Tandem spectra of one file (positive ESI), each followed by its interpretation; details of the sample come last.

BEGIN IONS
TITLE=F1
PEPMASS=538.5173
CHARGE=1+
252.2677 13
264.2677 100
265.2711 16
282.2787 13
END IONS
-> Level 3: Cer 18:1;O2/16:0 | C34H67NO3 | [M+H]+. Double-bond positions are not determined. Eluted at 749 s.
Fragment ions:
- 252.2677 C17H34N+
- 264.2677 C18H34N+
- 282.2787 C18H36NO+

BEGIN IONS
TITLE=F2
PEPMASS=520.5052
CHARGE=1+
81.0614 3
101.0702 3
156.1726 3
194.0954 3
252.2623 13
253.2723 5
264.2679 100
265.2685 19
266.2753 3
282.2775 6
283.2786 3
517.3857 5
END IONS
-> Head-group and chain ions give ceramide: Cer 18:1;O2/16:0, C34H67NO3, [M+H-H2O]+. Eluted at 750 s.
Fragment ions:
- 264.2679 C18H34N+

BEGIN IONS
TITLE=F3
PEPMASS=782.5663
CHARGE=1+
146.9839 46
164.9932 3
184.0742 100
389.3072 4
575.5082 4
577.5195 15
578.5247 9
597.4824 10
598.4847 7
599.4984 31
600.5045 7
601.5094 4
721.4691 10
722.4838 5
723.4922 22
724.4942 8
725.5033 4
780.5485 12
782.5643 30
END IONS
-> The ion is C42H82NNaO8P+. Class: Glycerophospholipids. Eluted at 774 s.
Fragment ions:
- 723.4922 C39H73NaO8P+ loss of C3H9N
- 782.5643 C42H82NNaO8P+ precursor

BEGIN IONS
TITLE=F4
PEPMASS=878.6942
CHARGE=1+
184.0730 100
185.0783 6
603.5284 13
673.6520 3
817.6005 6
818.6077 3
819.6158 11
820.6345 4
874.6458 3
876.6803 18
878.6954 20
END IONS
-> ether phosphatidylcholine; PC O-44:5; C52H96NO7P; [M+H]+. Eluted at 793 s.
Fragment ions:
- 820.6345 C48H87NO7P+ loss of C4H10
- 878.6954 C52H97NO7P+ precursor

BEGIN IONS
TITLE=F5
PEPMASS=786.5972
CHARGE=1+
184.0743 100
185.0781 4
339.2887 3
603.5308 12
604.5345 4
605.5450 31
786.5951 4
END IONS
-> Fragments are those of a phosphatidylcholine. Mass fits PC 36:2, C44H84NO8P, as [M+H]+. Eluted at 801 s.

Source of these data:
Organism or sample type: Homo sapiens
Acquired on: maXis
Preparation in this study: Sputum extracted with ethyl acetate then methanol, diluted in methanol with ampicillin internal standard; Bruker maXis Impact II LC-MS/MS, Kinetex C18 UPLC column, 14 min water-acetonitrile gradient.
Clinical group: cystic fibrosis
Extract: ethyl acetate and methanol
Material: sputum
Method: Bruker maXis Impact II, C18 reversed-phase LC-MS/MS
Data set: Longitudinal CF Sputum Samples
MassIVE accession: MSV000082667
